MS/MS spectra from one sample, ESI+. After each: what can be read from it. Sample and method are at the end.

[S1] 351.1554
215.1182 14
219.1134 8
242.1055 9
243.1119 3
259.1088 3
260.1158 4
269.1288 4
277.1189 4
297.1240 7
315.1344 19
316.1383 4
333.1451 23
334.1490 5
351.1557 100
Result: C17H23N2O6+; most likely C17H22N2O6 as [M+H]+. No structure assigned. RT 6.3 min.
Peak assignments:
  351.1557 precursor
  333.1451 C17H21N2O5+ (H2O lost)
  315.1344 C17H19N2O4+ (2 H2O lost)
  297.1240 C17H17N2O3+ (3 H2O lost)
  277.1189 C14H17N2O4+ (C3H6O2 lost)
  269.1288 C16H17N2O2+ (CH6O4 lost)
  260.1158 C14H16N2O3+•
  259.1088 C14H15N2O3+ (C3H8O3 lost)
  243.1119 C11H17NO5+•
  242.1055 C14H14N2O2+•
  219.1134 C12H15N2O2+
  215.1182 C13H15N2O+

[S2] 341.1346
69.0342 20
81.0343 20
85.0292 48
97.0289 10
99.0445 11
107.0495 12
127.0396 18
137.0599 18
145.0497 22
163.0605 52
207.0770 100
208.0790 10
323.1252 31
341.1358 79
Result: Composition C15H21N2O7+; not identified further. RT 6.3 min.
Peak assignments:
  341.1358 precursor
  323.1252 C15H19N2O6+ (H2O lost)
  207.0770 C10H11N2O3+
  163.0605 C6H11O5+
  145.0497 C6H9O4+
  137.0599 C8H9O2+
  127.0396 C6H7O3+
  107.0495 C7H7O+
  99.0445 C5H7O2+
  97.0289 C5H5O2+
  85.0292 C4H5O2+
  81.0343 C5H5O+
  69.0342 C4H5O+

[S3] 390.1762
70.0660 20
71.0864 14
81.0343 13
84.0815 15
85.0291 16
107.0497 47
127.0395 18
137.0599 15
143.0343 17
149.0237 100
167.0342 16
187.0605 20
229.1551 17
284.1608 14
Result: Composition C17H28NO9+; not identified further. RT 6.3 min.
Peak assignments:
  187.0605 C8H11O5+
  167.0342 C8H7O4+
  149.0237 C8H5O3+
  143.0343 C6H7O4+
  137.0599 C8H9O2+
  127.0395 C6H7O3+
  107.0497 C7H7O+
  85.0291 C4H5O2+
  81.0343 C5H5O+
  71.0864 C5H11+

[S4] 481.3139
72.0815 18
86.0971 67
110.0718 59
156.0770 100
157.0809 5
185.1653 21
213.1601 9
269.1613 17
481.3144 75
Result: C23H41N6O5+; most likely C23H40N6O5 as [M+H]+. No structure assigned. RT 6.3 min.
Peak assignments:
  481.3144 precursor
  269.1613 C12H21N4O3+
  213.1601 C11H21N2O2+
  185.1653 C10H21N2O+
  156.0770 C6H10N3O2+
  110.0718 C5H8N3+
  86.0971 C5H12N+
  72.0815 C4H10N+

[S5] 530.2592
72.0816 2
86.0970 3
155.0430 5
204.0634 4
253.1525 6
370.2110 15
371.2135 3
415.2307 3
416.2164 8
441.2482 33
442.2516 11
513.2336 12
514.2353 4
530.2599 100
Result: C24H37N5NaO7+; most likely C24H37N5O7 as [M+Na]+. No structure assigned. RT 6.4 min.
Peak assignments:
  530.2599 precursor
  513.2336 C24H34N4NaO7+ (NH3 lost)
  441.2482 C22H34N4NaO4+ (C2H3NO3 lost)
  204.0634 C9H11NNaO3+
  155.0430 C4H8N2NaO3+
  86.0970 C5H12N+
  72.0816 C4H10N+

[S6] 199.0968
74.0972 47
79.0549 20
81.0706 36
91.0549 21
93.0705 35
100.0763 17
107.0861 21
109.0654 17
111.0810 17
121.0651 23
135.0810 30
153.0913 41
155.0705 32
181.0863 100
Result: C10H15O4+; most likely C10H14O4 as [M+H]+. No structure assigned. RT 6.3 min.
Peak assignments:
  181.0863 C10H13O3+ (H2O lost)
  155.0705 C8H11O3+ (C2H4O lost)
  153.0913 C9H13O2+ (CH2O2 lost)
  135.0810 C9H11O+ (CH2O2 + H2O lost)
  121.0651 C8H9O+ (C2H6O3 lost)
  111.0810 C7H11O+ (C3H4O3 lost)
  109.0654 C7H9O+ (C3H6O3 lost)
  107.0861 C8H11+ (C2H4O4 lost)
  93.0705 C7H9+
  91.0549 C7H7+
  81.0706 C6H9+
  79.0549 C6H7+

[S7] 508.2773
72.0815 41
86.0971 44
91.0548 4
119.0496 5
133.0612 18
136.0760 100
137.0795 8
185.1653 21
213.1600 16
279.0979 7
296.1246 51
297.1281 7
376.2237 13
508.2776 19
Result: C24H38N5O7+; most likely C24H37N5O7 as [M+H]+. No structure assigned. RT 6.4 min.
Peak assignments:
  508.2776 precursor
  376.2237 C20H30N3O4+
  296.1246 C13H18N3O5+
  279.0979 C13H15N2O5+
  213.1600 C11H21N2O2+
  185.1653 C10H21N2O+
  136.0760 C8H10NO+
  133.0612 C4H9N2O3+
  119.0496 C8H7O+
  91.0548 C7H7+
  86.0971 C5H12N+
  72.0815 C4H10N+

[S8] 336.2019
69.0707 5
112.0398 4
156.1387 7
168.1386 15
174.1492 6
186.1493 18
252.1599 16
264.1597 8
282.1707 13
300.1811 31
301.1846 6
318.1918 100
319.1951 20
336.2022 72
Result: C15H30NO7+; most likely C15H29NO7 as [M+H]+. No structure assigned. RT 6.3 min.
Peak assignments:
  336.2022 precursor
  318.1918 C15H28NO6+ (H2O lost)
  300.1811 C15H26NO5+ (2 H2O lost)
  282.1707 C15H24NO4+ (3 H2O lost)
  264.1597 C15H22NO3+ (H8O4 lost)
  252.1599 C14H22NO3+ (CH8O4 lost)
  186.1493 C10H20NO2+
  174.1492 C9H20NO2+
  168.1386 C10H18NO+
  156.1387 C9H18NO+
  112.0398 C5H6NO2+
  69.0707 C5H9+

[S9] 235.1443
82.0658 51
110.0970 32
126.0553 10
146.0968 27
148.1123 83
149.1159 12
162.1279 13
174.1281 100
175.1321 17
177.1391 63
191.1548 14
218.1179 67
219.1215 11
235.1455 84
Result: C13H19N2O2+; most likely C13H18N2O2 as [M+H]+. No structure assigned. RT 6.3 min.
Peak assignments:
  235.1455 precursor
  218.1179 C13H16NO2+ (NH3 lost)
  191.1548 C12H19N2+ (CO2 lost)
  177.1391 C11H17N2+ (C2H2O2 lost)
  174.1281 C12H16N+ (CH3NO2 lost)
  162.1279 C11H16N+ (C2H3NO2 lost)
  148.1123 C10H14N+ (C3H5NO2 lost)
  146.0968 C10H12N+ (C3H7NO2 lost)
  126.0553 C6H8NO2+
  110.0970 C7H12N+
  82.0658 C5H8N+

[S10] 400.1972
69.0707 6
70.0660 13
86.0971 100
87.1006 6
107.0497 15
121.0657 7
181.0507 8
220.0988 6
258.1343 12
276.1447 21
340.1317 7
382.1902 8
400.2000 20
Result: Composition C19H30NO8+; not identified further. RT 6.3 min.
Peak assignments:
  400.2000 precursor
  276.1447 C12H22NO6+
  258.1343 C12H20NO5+
  181.0507 C9H9O4+
  121.0657 C8H9O+
  107.0497 C7H7O+
  86.0971 C5H12N+
  70.0660 C4H8N+
  69.0707 C5H9+

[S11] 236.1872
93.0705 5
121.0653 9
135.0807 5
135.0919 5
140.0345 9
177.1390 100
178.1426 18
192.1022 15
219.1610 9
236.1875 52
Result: C12H22N5+; most likely C12H21N5 as [M+H]+. No structure assigned. RT 6.3 min.
Peak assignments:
  236.1875 precursor
  219.1610 C12H19N4+ (NH3 lost)
  177.1390 C11H17N2+ (CH5N3 lost)
  135.0919 C8H11N2+
  93.0705 C7H9+

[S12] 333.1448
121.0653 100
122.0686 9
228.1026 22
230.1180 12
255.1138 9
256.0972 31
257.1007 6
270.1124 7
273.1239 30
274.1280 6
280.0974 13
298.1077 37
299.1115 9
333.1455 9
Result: Ion formula probably C17H21N2O5+. RT 6.4 min.
Peak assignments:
  333.1455 precursor
  298.1077 C17H16NO4+ (H2O + NH3 lost)
  280.0974 C17H14NO3+ (2 H2O + NH3 lost)
  273.1239 C15H17N2O3+ (C2H4O2 lost)
  256.0972 C15H14NO3+ (C2H7NO2 lost)
  255.1138 C15H15N2O2+ (C2H6O3 lost)
  230.1180 C14H16NO2+
  228.1026 C14H14NO2+
  121.0653 C8H9O+

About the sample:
Source: Cyrtopodium glutiniferum
Mass spectrometer: Q Exactive Plus
Preparation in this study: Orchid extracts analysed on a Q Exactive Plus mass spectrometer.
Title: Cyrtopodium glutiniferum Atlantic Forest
